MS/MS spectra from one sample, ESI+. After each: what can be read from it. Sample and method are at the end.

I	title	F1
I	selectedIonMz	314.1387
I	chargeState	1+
(53.0394 2) "C4H5+"
(89.0392 5) "C7H5+"
(91.0549 8) "C7H7+ benzyl/tropylium"
(93.0705 12) "C7H9+"
(95.0495 2) "C6H7O+"
(103.0547 9) "C8H7+"
(117.0338 20) "C8H5O+"
(121.0651 56) "C8H9O+"
(122.0686 1)
(134.0363 1)
(145.0285 53) "C9H5O2+"
(146.0316 2)
(149.0599 6) "C9H9O2+"
(177.0547 100) "C10H9O3+ feruloyl acylium"
(178.0581 3)
(194.0819 1) "C10H12NO3+"
(314.1385 21) "precursor"
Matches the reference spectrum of feruloyltyramine. Formula C18H19NO4, ion [M+H]+, structure COc1cc(C=CC(=O)NCCc2ccc(O)cc2)ccc1O. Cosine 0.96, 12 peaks. Collision energy 27.5.

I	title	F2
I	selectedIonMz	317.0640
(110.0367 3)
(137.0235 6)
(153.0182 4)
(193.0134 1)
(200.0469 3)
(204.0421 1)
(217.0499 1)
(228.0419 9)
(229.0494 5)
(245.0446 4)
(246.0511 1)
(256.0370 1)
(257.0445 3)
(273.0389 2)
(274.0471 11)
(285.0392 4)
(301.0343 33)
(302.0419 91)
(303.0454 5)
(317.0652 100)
Unknown. Collision energy 27.5.

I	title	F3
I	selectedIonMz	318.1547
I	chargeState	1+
(61.0292 10) "C2H5O2+"
(69.0343 16) "C4H5O+"
(70.0659 83)
(81.0343 9) "C5H5O+"
(85.0291 100) "C4H5O2+"
(91.0549 8) "C7H7+"
(93.0705 8) "C7H9+"
(97.0288 27) "C5H5O2+"
(109.0289 9) "C6H5O2+"
(121.0650 87) "C8H9O+"
(127.0394 23) "C6H7O3+"
(145.0497 39) "C6H9O4+"
(157.0762 11)
(158.0603 8) "C10H8NO+"
(174.1125 28) "C8H16NO3+"
(175.0872 14)
(187.0747 17) "C12H11O2+"
(205.0869 9) "C12H13O3+"
(221.0928 10)
(287.0553 8)
(300.1351 8)
(301.0353 20)
Composition C14H24NO7+; not identified further. Collision energy 27.5.

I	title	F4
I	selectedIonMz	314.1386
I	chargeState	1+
(53.0395 2) "C4H5+"
(89.0392 7) "C7H5+"
(91.0548 9) "C7H7+ benzyl/tropylium"
(93.0704 11) "C7H9+"
(95.0497 2) "C6H7O+"
(103.0547 10) "C8H7+"
(117.0339 22) "C8H5O+"
(121.0651 54) "C8H9O+"
(122.0682 2)
(134.0362 1)
(145.0285 53) "C9H5O2+"
(146.0317 2)
(149.0599 6) "C9H9O2+"
(177.0547 100) "C10H9O3+ feruloyl acylium"
(178.0581 4)
(198.0681 2)
(254.0579 8)
(281.0444 2)
(282.0518 3)
(299.0557 3)
(300.0620 2)
(314.1388 21) "precursor"
Neutral formula C18H19NO4 ([M+H]+); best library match feruloyltyramine, SMILES c1cc(CCNC(=O)C=Cc2ccc(O)c(OC)c2)ccc1O. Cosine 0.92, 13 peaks. Collision energy 27.5.

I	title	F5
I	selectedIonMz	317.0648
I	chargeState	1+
(110.0366 3)
(137.0235 7) "C7H5O3+"
(153.0184 4) "C7H5O4+"
(193.0130 1) "C9H5O5+"
(200.0466 3)
(204.0419 1)
(217.0498 1)
(228.0417 9) "C13H8O4+•"
(229.0493 5) "C13H9O4+ (loss of C3H4O3)"
(245.0446 4) "C13H9O5+ (loss of C3H4O2)"
(256.0368 1)
(257.0446 3) "C14H9O5+ (loss of C2H4O2)"
(273.0391 2) "C14H9O6+ (loss of C2H4O)"
(274.0472 10) "C14H10O6+•"
(285.0394 3) "C15H9O6+ (loss of CH4O)"
(301.0342 31) "C15H9O7+ (loss of CH4)"
(302.0419 81) "C15H10O7+•"
(303.0453 4)
(317.0654 100) "precursor"
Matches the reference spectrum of 3-O-methylquercetin. Formula C16H12O7, ion [M+H]+, structure COc1c(-c2ccc(O)c(O)c2)oc2cc(O)cc(O)c2c1=O. The isomer Azaleatin (COc1cc(O)cc2oc(-c3ccc(O)c(O)c3)c(O)c(=O)c12) fits about as well. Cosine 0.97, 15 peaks. Collision energy 27.5.

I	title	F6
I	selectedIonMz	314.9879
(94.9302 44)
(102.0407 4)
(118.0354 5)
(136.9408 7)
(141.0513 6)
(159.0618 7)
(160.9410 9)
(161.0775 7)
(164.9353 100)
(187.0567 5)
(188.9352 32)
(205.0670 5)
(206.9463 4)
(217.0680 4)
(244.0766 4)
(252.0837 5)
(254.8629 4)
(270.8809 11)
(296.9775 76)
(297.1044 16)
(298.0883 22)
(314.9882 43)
No confident match or formula. Collision energy 27.5.

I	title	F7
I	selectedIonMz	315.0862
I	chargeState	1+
(57.0344 10) "C3H5O+"
(68.9979 2)
(81.0342 4) "C5H5O+"
(85.0291 27) "C4H5O2+"
(97.0289 2)
(107.0132 1)
(109.0288 4) "C6H5O2+"
(111.0081 1)
(121.0287 2)
(125.0236 5) "C6H5O3+"
(127.0393 1)
(149.0235 2)
(153.0184 8) "C7H5O4+"
(167.0343 1)
(171.0288 4) "C7H7O5+"
(177.0183 2)
(195.0289 100) "C9H7O5+"
(196.0323 3)
(213.0390 2)
(315.0855 2) "precursor"
C17H15O6+; most likely C17H14O6 as [M+H]+. No structure assigned. Collision energy 27.5.

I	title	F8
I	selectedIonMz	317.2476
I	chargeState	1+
(67.0551 32) "C5H7+"
(79.0549 34) "C6H7+"
(81.0706 81) "C6H9+"
(93.0705 55) "C7H9+"
(95.0861 67) "C7H11+"
(97.0653 48) "C6H9O+"
(105.0704 48) "C8H9+"
(107.0860 47) "C8H11+"
(109.0652 45) "C7H9O+"
(109.1017 37) "C8H13+"
(119.0859 34) "C9H11+"
(121.1015 42) "C9H13+"
(131.0857 30) "C10H11+"
(133.1013 30) "C10H13+"
(135.1171 37) "C10H15+"
(145.1014 31) "C11H13+"
(159.1171 35) "C12H15+"
(173.1327 29) "C13H17+"
(255.2110 29) "C19H27+ (loss of C2H6O2)"
(281.2264 100) "C21H29+ (loss of 2 H2O)"
(299.2366 38) "C21H31O+ (loss of H2O)"
(317.2473 33) "precursor"
C21H33O2+; most likely C21H32O2 as [M+H]+. No structure assigned. Collision energy 27.5.
Possible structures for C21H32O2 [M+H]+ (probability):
  0.30 CC(=O)C1=CCC2C3CCC4CC(O)CCC4(C)C3CCC12C
  0.04 CC(=O)C1CC(=O)C2C3CCC4CCCCC4(C)C3CCC12C
  0.66 something else

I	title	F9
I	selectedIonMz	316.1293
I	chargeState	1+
(68.0503 9) "C4H6N+"
(70.0659 2)
(83.0609 2)
(91.0549 6) "C7H7+"
(95.0610 4) "C5H7N2+"
(96.0688 17)
(97.0766 9) "C5H9N2+"
(109.0764 100) "C6H9N2+"
(110.0797 2)
(119.0495 15) "C8H7O+"
(124.0872 7) "C6H10N3+"
(126.1028 36) "C6H12N3+"
(135.0555 2)
(147.0441 44) "C9H7O2+"
(148.0475 2)
(153.0185 4)
(153.0659 10) "C7H9N2O2+"
(154.0216 3)
(170.0925 23) "C7H12N3O2+"
(272.1396 12) "C15H18N3O2+ (loss of CO2)"
(298.1189 2)
(316.1293 67) "precursor"
C16H18N3O4+; most likely C16H17N3O4 as [M+H]+. No structure assigned. Collision energy 27.5.
Possible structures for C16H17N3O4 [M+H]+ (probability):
  0.23 Cn1cncc1CC(NC(=O)C=Cc1ccc(O)cc1)C(=O)O (in silico)
  0.77 something else

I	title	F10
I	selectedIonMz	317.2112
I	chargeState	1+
(55.0551 14) "C4H7+"
(67.0551 59) "C5H7+"
(79.0549 13) "C6H7+"
(81.0706 29) "C6H9+"
(88.0762 16)
(91.0548 15) "C7H7+"
(93.0704 20) "C7H9+"
(95.0497 26) "C6H7O+"
(95.0861 22) "C7H11+"
(105.0703 14) "C8H9+"
(107.0859 39) "C8H11+"
(109.0652 21) "C7H9O+"
(109.1016 100) "C8H13+"
(119.0858 53) "C9H11+"
(123.0807 30) "C8H11O+"
(137.0962 73) "C9H13O+"
(151.0754 62) "C9H11O2+"
(189.1275 30) "C13H17O+"
(207.1380 24) "C13H19O2+"
(243.1374 10) "C16H19O2+ (loss of C4H10O)"
(256.2637 30)
(317.2109 63) "precursor"
Composition C20H29O3+; not identified further. Collision energy 27.5.

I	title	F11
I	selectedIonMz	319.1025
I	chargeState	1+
(61.0293 1)
(69.0343 4) "C4H5O+"
(69.0706 2)
(70.0659 4)
(81.0342 2)
(84.0451 10)
(85.0290 9) "C4H5O2+"
(88.1127 13)
(97.0289 25) "C5H5O2+"
(111.0446 4) "C6H7O2+"
(116.0708 6)
(125.0236 100) "C6H5O3+"
(126.0268 3)
(130.0500 7)
(139.0391 6) "C7H7O3+"
(152.1066 1)
(153.0183 2)
(157.0497 100) "C7H9O4+"
(158.0531 2)
(198.0395 1)
(216.0508 2)
(301.1400 2)
C13H19O9+; most likely C13H18O9 as [M+H]+. No structure assigned. Collision energy 27.5.

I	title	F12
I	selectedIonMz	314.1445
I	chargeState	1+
(61.0294 3)
(69.0343 11) "C4H5O+"
(70.0657 4)
(71.0500 12) "C4H7O+"
(79.0186 8) "C5H3O+"
(81.0342 7) "C5H5O+"
(85.0291 20) "C4H5O2+"
(89.0603 94) "C4H9O2+"
(97.0289 10) "C5H5O2+"
(99.0446 4) "C5H7O2+"
(107.0136 3)
(108.0811 2)
(109.0291 6) "C6H5O2+"
(125.0237 4) "C6H5O3+"
(127.0393 6) "C6H7O3+"
(135.0653 35) "C5H11O4+"
(136.0620 5)
(143.0338 9) "C6H7O4+"
(145.0500 2)
(152.0710 3)
(153.0183 100) "C7H5O4+"
(171.0293 5) "C7H7O5+"
C11H24NO9+; most likely C11H20O9 as [M+NH4]+. No structure assigned. Collision energy 27.5.

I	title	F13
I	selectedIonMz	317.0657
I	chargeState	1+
(92.0263 3) "C6H4O+•"
(93.0331 3) "C6H5O+"
(121.0287 2) "C7H5O2+"
(151.0390 1) "C8H7O3+"
(153.0183 18) "C7H5O4+"
(201.0547 2) "C12H9O3+"
(203.0337 2) "C11H7O4+"
(217.0498 4) "C12H9O4+"
(218.0577 1)
(228.0418 5) "C13H8O4+•"
(229.0496 7) "C13H9O4+ (loss of C3H4O3)"
(245.0444 4) "C13H9O5+ (loss of C3H4O2)"
(246.0524 4) "C13H10O5+•"
(257.0444 5) "C14H9O5+ (loss of C2H4O2)"
(273.0394 4) "C14H9O6+ (loss of C2H4O)"
(274.0472 8) "C14H10O6+•"
(285.0392 8) "C15H9O6+ (loss of CH4O)"
(301.0349 1) "C15H9O7+ (loss of CH4)"
(302.0067 2)
(302.0417 24) "C15H10O7+•"
(303.0451 1)
(317.0653 100) "precursor"
Composition C16H13O7+; not identified further. Collision energy 27.5.

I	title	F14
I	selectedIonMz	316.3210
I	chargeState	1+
(55.0551 1)
(56.0504 1)
(57.0708 20) "C4H9+"
(60.0453 16)
(67.0549 1) "C5H7+"
(69.0707 1)
(70.0659 18)
(71.0863 9) "C5H11+"
(79.0548 1)
(81.0705 2) "C6H9+"
(83.0862 1)
(85.1018 5) "C6H13+"
(88.0763 25)
(89.0796 1)
(93.0704 1)
(95.0864 1)
(106.0867 34)
(272.1645 1)
(280.2643 1)
(298.2738 2)
(298.3078 1)
(316.3209 100) "precursor"
Composition C19H42NO2+; not identified further. Collision energy 27.5.

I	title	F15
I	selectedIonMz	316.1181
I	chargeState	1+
(79.0549 1)
(89.0392 6) "C7H5+"
(91.0548 9) "C7H7+"
(107.0497 2)
(117.0339 10) "C8H5O+"
(119.0494 4) "C8H7O+"
(135.0442 17) "C8H7O2+"
(137.0598 15) "C8H9O2+"
(145.0286 13) "C9H5O2+"
(153.0184 4)
(154.0217 3)
(154.0863 5) "C8H12NO2+"
(163.0391 100) "C9H7O3+"
(164.0424 3)
(316.1184 3) "precursor"
Composition C17H18NO5+; not identified further. Collision energy 27.5.

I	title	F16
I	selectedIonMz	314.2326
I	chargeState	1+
(55.0551 12) "C4H7+"
(67.0551 4)
(69.0707 2)
(71.0499 2)
(72.0816 100) "C4H10N+"
(79.0547 2)
(81.0707 7) "C6H9+"
(83.0863 2)
(91.0546 3)
(93.0704 4)
(95.0861 9) "C7H11+"
(105.0704 2)
(118.0866 44) "C5H12NO2+"
(119.0852 2)
(121.0649 2)
(133.1016 2)
(153.0184 5)
(161.1328 3)
(177.0550 4)
(250.2166 6) "C16H28NO+ (loss of CH2O2 + H2O)"
(268.2273 8) "C16H30NO2+ (loss of CH2O2)"
(296.2221 5) "C17H30NO3+ (loss of H2O)"
Composition C17H32NO4+; not identified further. Collision energy 27.5.

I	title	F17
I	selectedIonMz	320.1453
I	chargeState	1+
(56.0505 8) "C3H6N+"
(58.0659 5) "C3H8N+"
(60.0452 6) "C2H6NO+"
(68.0502 4) "C4H6N+"
(70.0660 14) "C4H8N+"
(72.0453 8) "C3H6NO+"
(86.0607 26) "C4H8NO+"
(102.0553 5) "C4H8NO2+"
(114.0553 76) "C5H8NO2+"
(116.0344 6) "C4H6NO3+"
(128.0710 5) "C6H10NO2+"
(142.0863 10) "C7H12NO2+"
(157.0972 11) "C7H13N2O2+"
(184.1083 4) "C8H14N3O2+"
(186.0771 7) "C8H12NO4+"
(201.0871 100) "C8H13N2O4+"
(245.1136 5) "C10H17N2O5+ (loss of C2H5NO2)"
(256.1298 6) "C11H18N3O4+ (loss of CH2O2 + H2O)"
(266.8567 5)
(274.1401 4) "C11H20N3O5+ (loss of CH2O2)"
(302.1348 73) "C12H20N3O6+ (loss of H2O)"
(320.1455 13) "precursor"
C12H22N3O7+; most likely C12H21N3O7 as [M+H]+. No structure assigned. Collision energy 27.5.
Possible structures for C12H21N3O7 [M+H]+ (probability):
  0.18 NC(C(=O)O)C(O)CNC(CCN1CCC1C(=O)O)C(=O)O
  0.82 something else

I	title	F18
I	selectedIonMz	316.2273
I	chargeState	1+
(69.9545 2)
(80.0501 1)
(91.0548 6) "C7H7+"
(93.0705 12) "C7H9+"
(95.0497 2)
(103.0548 6) "C8H7+"
(110.0968 2)
(121.0651 98) "C8H9O+"
(122.0682 3)
(122.0966 1)
(136.1119 3)
(150.1277 2)
(152.1435 38) "C10H18N+"
(154.0214 1)
(196.1700 3)
(200.1077 2)
(218.1178 5) "C13H16NO2+ (loss of C7H14)"
(242.1549 1)
(272.2008 100) "C18H26NO+ (loss of C2H4O)"
(273.2039 5)
(302.0044 2)
(316.2270 97) "precursor"
Composition C20H30NO2+; not identified further. Collision energy 27.5.

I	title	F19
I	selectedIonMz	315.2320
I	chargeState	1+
(67.0550 9) "C5H7+"
(79.0549 8) "C6H7+"
(81.0706 12) "C6H9+"
(83.0498 7) "C5H7O+"
(87.0446 11) "C4H7O2+"
(91.0548 6) "C7H7+"
(93.0705 18) "C7H9+"
(95.0861 15) "C7H11+"
(97.0653 14) "C6H9O+"
(105.0703 12) "C8H9+"
(107.0860 13) "C8H11+"
(109.0652 5) "C7H9O+"
(119.0859 9) "C9H11+"
(121.1013 6) "C9H13+"
(133.1013 6) "C10H13+"
(135.1169 48) "C10H15+"
(161.0964 8) "C11H13O+"
(161.1326 15) "C12H17+"
(173.0963 10) "C12H13O+"
(175.1118 8) "C12H15O+"
(297.2212 20) "C21H29O+ (loss of H2O)"
(315.2319 100) "precursor"
Composition C21H31O2+; not identified further. Collision energy 27.5.
Possible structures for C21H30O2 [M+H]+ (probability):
  0.37 20-Hydroxypregna-4,6-dien-3-one, CC(O)C1CCC2C3C=CC4=CC(=O)CCC4(C)C3CCC12C
  0.03 CCC1CCC2C3C=CC4=CC(=O)CCC4(C)C3C(O)CC12C
  0.60 something else

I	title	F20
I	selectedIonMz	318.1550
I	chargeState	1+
(69.0343 10) "C4H5O+"
(70.0659 100)
(85.0291 61) "C4H5O2+"
(97.0289 13) "C5H5O2+"
(121.0651 54) "C8H9O+"
(123.0442 17) "C7H7O2+"
(127.0392 14) "C6H7O3+"
(130.0656 9)
(138.0551 12)
(145.0498 23) "C6H9O4+"
(157.0762 7)
(158.0599 8) "C10H8NO+"
(161.0603 11) "C10H9O2+"
(163.0390 8) "C9H7O3+"
(175.0869 16)
(187.0756 11) "C12H11O2+"
(217.0129 8)
(221.0922 25)
(235.0242 10)
(255.1015 7)
(283.0969 10)
(301.1069 8)
Composition C14H24NO7+; not identified further. Collision energy 27.5.

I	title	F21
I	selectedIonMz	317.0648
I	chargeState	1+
(110.0366 3)
(137.0235 7) "C7H5O3+"
(153.0184 4) "C7H5O4+"
(193.0130 1) "C9H5O5+"
(200.0466 3)
(204.0419 1)
(217.0498 1)
(228.0417 9) "C13H8O4+•"
(229.0493 5) "C13H9O4+ (loss of C3H4O3)"
(245.0446 4) "C13H9O5+ (loss of C3H4O2)"
(256.0368 1)
(257.0446 3) "C14H9O5+ (loss of C2H4O2)"
(273.0391 2) "C14H9O6+ (loss of C2H4O)"
(274.0472 10) "C14H10O6+•"
(285.0394 3) "C15H9O6+ (loss of CH4O)"
(301.0342 31) "C15H9O7+ (loss of CH4)"
(302.0419 81) "C15H10O7+•"
(303.0453 4)
(317.0654 100) "precursor"
3-O-methylquercetin, C16H12O7, [M+H]+, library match (level 2). SMILES COc1c(-c2ccc(O)c(O)c2)oc2cc(O)cc(O)c2c1=O Could also be Azaleatin (COc1cc(O)cc2oc(-c3ccc(O)c(O)c3)c(O)c(=O)c12). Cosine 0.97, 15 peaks. Collision energy 27.5.

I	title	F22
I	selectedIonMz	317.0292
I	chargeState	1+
(86.0971 4)
(145.0290 1)
(163.0391 4)
(164.0426 3)
(188.0709 2)
(190.0262 4)
(201.0177 2)
(202.0261 1)
(205.0978 2)
(215.0334 2)
(218.0210 3)
(228.0064 1)
(243.0291 4) "C13H7O5+ (loss of C2H2O3)"
(246.0161 9)
(257.0082 7)
(271.0233 4)
(285.0024 3)
(289.0352 1)
(299.0178 3)
(302.0057 52)
(303.0088 3)
(317.0291 100) "precursor"
C15H9O8+; most likely C15H8O8 as [M+H]+. No structure assigned. Collision energy 27.5.

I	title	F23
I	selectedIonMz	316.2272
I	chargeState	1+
(55.0551 7) "C4H7+"
(67.0551 43) "C5H7+"
(69.0707 6) "C5H9+"
(79.0550 20) "C6H7+"
(81.0706 26) "C6H9+"
(91.0548 15) "C7H7+"
(93.0705 26) "C7H9+"
(95.0496 8) "C6H7O+"
(95.0861 61) "C7H11+"
(105.0703 13) "C8H9+"
(107.0860 11) "C8H11+"
(109.1016 31) "C8H13+"
(119.0859 16) "C9H11+"
(121.0651 100) "C8H9O+"
(133.1013 5) "C10H13+"
(137.0961 7) "C9H13O+"
(138.0914 10) "C8H12NO+"
(151.1483 10) "C11H19+"
(161.1324 7) "C12H17+"
(179.1435 9) "C12H19O+"
(218.1543 10) "C14H20NO+ (loss of C6H10O)"
(316.2272 89) "precursor"
C20H30NO2+; most likely C20H29NO2 as [M+H]+. No structure assigned. Collision energy 27.5.

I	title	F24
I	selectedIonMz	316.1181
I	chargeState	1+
(79.0549 1)
(89.0392 6) "C7H5+"
(91.0548 9) "C7H7+"
(107.0496 3)
(117.0338 11) "C8H5O+"
(119.0496 4) "C8H7O+"
(135.0442 19) "C8H7O2+"
(137.0598 15) "C8H9O2+"
(145.0285 15) "C9H5O2+"
(154.0862 6) "C8H12NO2+"
(163.0390 100) "C9H7O3+"
(164.0427 3)
(316.1180 3) "precursor"
Composition C17H18NO5+; not identified further. Collision energy 27.5.

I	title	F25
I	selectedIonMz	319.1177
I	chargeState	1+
(67.0549 3)
(91.0547 3)
(108.0208 3)
(117.0338 4) "C8H5O+"
(121.0652 5) "C8H9O+"
(137.0598 7) "C8H9O2+"
(146.0600 3)
(149.0598 72) "C9H9O2+"
(151.0392 79) "C8H7O3+"
(153.0182 8) "C7H5O4+"
(153.0700 7) "C12H9+"
(177.0547 100) "C10H9O3+"
(178.0578 4)
(181.0648 10) "C13H9O+"
(209.0613 4)
(213.0910 5) "C14H13O2+"
(241.0858 7) "C15H13O3+ (loss of C2H6O3)"
(245.0455 4)
(273.0395 4)
(273.1122 15) "C16H17O4+ (loss of CH2O2)"
(301.0338 3)
(301.1066 9) "C17H17O5+ (loss of H2O)"
C17H19O6+; most likely C17H18O6 as [M+H]+. No structure assigned. Collision energy 27.5.
Possible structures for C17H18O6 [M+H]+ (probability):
  0.41 COc1cc(C(=O)C(CO)c2ccc(O)c(OC)c2)ccc1O
  0.18 Erone, COc1cc(C(=O)C(CO)Oc2ccccc2OC)ccc1O
  0.07 COc1ccc(C(=O)C(O)Cc2ccc(O)c(OC)c2)c(O)c1
  0.04 COc1ccc(O)c(C(=O)C(CO)c2ccc(OC)c(O)c2)c1
  0.30 something else

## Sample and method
Study organism: Persicaria chinensis
Mass spectrometer: Q Exactive
Data set: Reference metabolome of Persicaria chinensis, several tissues, redundant spectra removed
